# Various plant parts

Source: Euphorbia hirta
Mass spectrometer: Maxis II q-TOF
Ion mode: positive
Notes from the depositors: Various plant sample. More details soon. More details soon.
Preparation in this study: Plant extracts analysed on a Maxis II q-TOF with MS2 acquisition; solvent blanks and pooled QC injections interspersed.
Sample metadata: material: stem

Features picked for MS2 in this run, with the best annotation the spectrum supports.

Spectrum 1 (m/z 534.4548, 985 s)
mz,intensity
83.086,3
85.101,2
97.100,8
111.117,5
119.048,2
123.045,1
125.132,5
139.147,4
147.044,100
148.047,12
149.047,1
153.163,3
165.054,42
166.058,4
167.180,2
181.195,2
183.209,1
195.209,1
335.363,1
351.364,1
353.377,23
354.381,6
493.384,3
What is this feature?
C33H60NO4+; most likely C33H56O4 as [M+NH4]+. No structure assigned. (p = 0.96).
Peak formulas, by exact mass: 97.100 C7H13+ | 111.117 C8H15+ | 125.132 C9H17+ | 147.044 C9H7O2+ | 165.054 C9H9O3+ | 353.377 C24H49O+

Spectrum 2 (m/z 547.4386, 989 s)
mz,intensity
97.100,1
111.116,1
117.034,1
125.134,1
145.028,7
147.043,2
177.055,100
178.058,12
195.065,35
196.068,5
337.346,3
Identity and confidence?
C34H59O5+; most likely C34H58O5 as [M+H]+. No structure assigned. (p = 0.98).
Peak formulas, by exact mass: 145.028 C9H5O2+ | 177.055 C10H9O3+ | 195.065 C10H11O4+
Possible structures for C34H58O5 [M+H]+ (probability): 0.24 COc1cc(C=CC(=O)OCCCCCCCCCCCCCCCCCCCCCCCCO)ccc1O | 0.76 something else

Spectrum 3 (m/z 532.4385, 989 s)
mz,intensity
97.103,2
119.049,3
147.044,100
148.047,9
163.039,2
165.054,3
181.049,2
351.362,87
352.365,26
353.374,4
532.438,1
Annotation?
C33H58NO4+; most likely C33H54O4 as [M+NH4]+. No structure assigned. Class: Cinnamic acids and derivatives. (p = 0.93).
Peak formulas, by exact mass: 147.044 C9H7O2+ | 351.362 C24H47O+ | 532.438 C33H58NO4+ (precursor)

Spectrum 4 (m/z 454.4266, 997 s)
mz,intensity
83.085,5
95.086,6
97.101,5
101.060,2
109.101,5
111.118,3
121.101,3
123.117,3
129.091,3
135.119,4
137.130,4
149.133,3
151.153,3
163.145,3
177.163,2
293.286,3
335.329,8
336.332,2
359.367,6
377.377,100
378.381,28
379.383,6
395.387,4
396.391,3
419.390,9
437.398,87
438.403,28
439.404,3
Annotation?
Ion formula C28H56NO3+; adduct and structure open. (p = 1.00).
Peak formulas, by exact mass: 83.085 C6H11+ | 95.086 C7H11+ | 97.101 C7H13+ | 109.101 C8H13+ | 335.329 C23H43O+ | 359.367 C26H47+ (C2H9NO3 lost) | 377.377 C26H49O+ (C2H7NO2 lost) | 395.387 C26H51O2+ (C2H5NO lost) | 437.398 C28H53O3+ (NH3 lost)

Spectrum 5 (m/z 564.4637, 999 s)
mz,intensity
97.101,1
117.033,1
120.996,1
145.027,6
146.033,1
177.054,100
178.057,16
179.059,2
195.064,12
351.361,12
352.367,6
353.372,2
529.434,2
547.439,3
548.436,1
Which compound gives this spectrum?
C34H62NO5+; most likely C34H58O5 as [M+NH4]+. No structure assigned. (p = 0.99).
Peak formulas, by exact mass: 177.054 C10H9O3+ | 195.064 C10H11O4+ | 351.361 C24H47O+
Possible structures for C34H58O5 [M+NH4]+ (probability): 0.30 COc1cc(C=CC(=O)OCCCCCCCCCCCCCCCCCCCCCCCCO)ccc1O | 0.03 CCCCCCC(O)CCCCCCCCCCCCCCCCCOC(=O)C=Cc1ccc(O)c(OC)c1 (in silico) | 0.03 CCCCCCCCCCCCCCCC(O)CCCCCCCCOC(=O)C=Cc1ccc(O)c(OC)c1 (in silico) | 0.64 something else

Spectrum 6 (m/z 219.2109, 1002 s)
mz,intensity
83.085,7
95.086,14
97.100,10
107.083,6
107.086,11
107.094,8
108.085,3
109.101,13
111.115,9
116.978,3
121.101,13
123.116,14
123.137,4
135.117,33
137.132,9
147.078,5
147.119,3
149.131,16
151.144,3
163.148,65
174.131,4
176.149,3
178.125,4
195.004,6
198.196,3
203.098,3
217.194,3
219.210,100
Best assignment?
Ion formula C16H27+; adduct and structure open. (p = 0.98).
Peak formulas, by exact mass: 83.085 C6H11+ | 95.086 C7H11+ | 97.100 C7H13+ | 109.101 C8H13+ | 137.132 C10H17+ (C6H10 lost) | 163.148 C12H19+ (C4H8 lost) | 219.210 C16H27+ (precursor)

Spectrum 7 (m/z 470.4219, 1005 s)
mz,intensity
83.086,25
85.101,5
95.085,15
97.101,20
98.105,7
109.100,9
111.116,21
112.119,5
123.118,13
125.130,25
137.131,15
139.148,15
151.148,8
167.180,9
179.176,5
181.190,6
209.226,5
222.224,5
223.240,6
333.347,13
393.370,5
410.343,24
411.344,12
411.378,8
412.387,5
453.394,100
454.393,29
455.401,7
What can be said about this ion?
C28H56NO4+; most likely C28H52O4 as [M+NH4]+. No structure assigned. (p = 0.94).
Peak formulas, by exact mass: 83.086 C6H11+ | 85.101 C6H13+ | 95.085 C7H11+ | 97.101 C7H13+ | 111.116 C8H15+ | 137.131 C10H17+ | 139.148 C10H19+ | 151.148 C11H19+ | 209.226 C15H29+ | 223.240 C16H31+ | 393.370 C26H49O2+ (C2H7NO2 lost) | 453.394 C28H53O4+ (NH3 lost)
Possible structures for C28H52O4 [M+NH4]+ (probability): 0.29 [(Z)-24-acetyloxytetracos-15-enyl] acetate, CC(=O)OCCCCCCCCC=CCCCCCCCCCCCCCCOC(C)=O | 0.03 1,16-dioxacyclotriacontane-2,17-dione, O=C1CCCCCCCCCCCCCOC(=O)CCCCCCCCCCCCCO1 | 0.68 something else

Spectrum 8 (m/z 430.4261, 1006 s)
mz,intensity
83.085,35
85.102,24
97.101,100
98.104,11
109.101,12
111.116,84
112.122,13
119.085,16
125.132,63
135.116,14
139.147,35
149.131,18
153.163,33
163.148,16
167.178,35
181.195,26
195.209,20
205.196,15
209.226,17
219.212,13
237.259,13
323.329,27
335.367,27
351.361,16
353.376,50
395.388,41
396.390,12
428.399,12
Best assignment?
C26H56NO3+; most likely C26H52O3 as [M+NH4]+. No structure assigned. (p = 0.94).
Peak formulas, by exact mass: 83.085 C6H11+ | 85.102 C6H13+ | 97.101 C7H13+ | 109.101 C8H13+ | 111.116 C8H15+ | 119.085 C9H11+ | 125.132 C9H17+ | 139.147 C10H19+ | 153.163 C11H21+ | 163.148 C12H19+ | 167.178 C12H23+ | 181.195 C13H25+ | 195.209 C14H27+ | 209.226 C15H29+ | 335.367 C24H47+ (C2H9NO3 lost) | 351.361 C24H47O+ (C2H9NO2 lost) | 353.376 C24H49O+ (C2H7NO2 lost) | 395.388 C26H51O2+ (H2O + NH3 lost)

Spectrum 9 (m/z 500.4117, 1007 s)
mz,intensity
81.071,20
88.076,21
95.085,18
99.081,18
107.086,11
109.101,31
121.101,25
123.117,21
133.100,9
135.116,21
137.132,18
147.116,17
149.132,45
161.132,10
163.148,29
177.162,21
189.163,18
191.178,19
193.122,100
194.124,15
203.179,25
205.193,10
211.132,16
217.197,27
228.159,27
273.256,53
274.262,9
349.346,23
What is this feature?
Ion formula C32H54NO3+; adduct and structure open. (p = 0.99).
Peak formulas, by exact mass: 81.071 C6H9+ | 95.085 C7H11+ | 107.086 C8H11+ | 109.101 C8H13+ | 133.100 C10H13+ | 137.132 C10H17+ | 147.116 C11H15+ | 161.132 C12H17+ | 163.148 C12H19+ | 177.162 C13H21+ | 189.163 C14H21+ | 191.178 C14H23+ | 193.122 C12H17O2+ | 203.179 C15H23+ | 211.132 C12H19O3+ | 228.159 C12H22NO3+ | 273.256 C20H33+ | 349.346 C24H45O+

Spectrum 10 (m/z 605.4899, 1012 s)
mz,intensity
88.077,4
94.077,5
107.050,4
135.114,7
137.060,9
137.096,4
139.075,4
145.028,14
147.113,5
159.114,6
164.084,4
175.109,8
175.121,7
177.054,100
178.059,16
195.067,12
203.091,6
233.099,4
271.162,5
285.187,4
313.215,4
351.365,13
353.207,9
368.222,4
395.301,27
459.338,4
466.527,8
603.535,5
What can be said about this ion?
Ion formula C36H65N2O5+; adduct and structure open. This ion alone may not settle the call. (p = 0.93).
Peak formulas, by exact mass: 137.060 C8H9O2+ | 145.028 C9H5O2+ | 147.113 C6H15N2O2+ | 177.054 C10H9O3+ | 195.067 C13H9NO+• | 203.091 C9H15O5+ | 353.207 C18H29N2O5+ | 395.301 C23H41NO4+•

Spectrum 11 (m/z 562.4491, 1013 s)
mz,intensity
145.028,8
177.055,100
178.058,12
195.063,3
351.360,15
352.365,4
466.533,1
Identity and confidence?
C34H60NO5+; most likely C34H56O5 as [M+NH4]+. No structure assigned. (p = 0.98).
Peak formulas, by exact mass: 145.028 C9H5O2+ | 177.055 C10H9O3+ | 351.360 C24H47O+

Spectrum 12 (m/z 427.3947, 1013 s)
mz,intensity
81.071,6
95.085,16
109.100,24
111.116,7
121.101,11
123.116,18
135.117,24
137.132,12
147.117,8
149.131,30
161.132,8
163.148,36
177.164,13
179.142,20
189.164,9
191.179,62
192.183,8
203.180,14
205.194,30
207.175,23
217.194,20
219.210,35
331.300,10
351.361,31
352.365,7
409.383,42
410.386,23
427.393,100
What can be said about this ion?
C30H51O+; most likely C30H50O as [M+H]+. No structure assigned. (p = 0.86).
Peak formulas, by exact mass: 95.085 C7H11+ | 109.100 C8H13+ | 111.116 C8H15+ | 137.132 C10H17+ | 161.132 C12H17+ | 163.148 C12H19+ | 177.164 C13H21+ | 179.142 C12H19O+ | 191.179 C14H23+ | 203.180 C15H23+ | 205.194 C15H25+ | 217.194 C16H25+ | 219.210 C16H27+ | 331.300 C23H39O+ (C7H12 lost) | 351.361 C24H47O+ (C6H4 lost) | 409.383 C30H49+ (H2O lost) | 427.393 C30H51O+ (precursor)
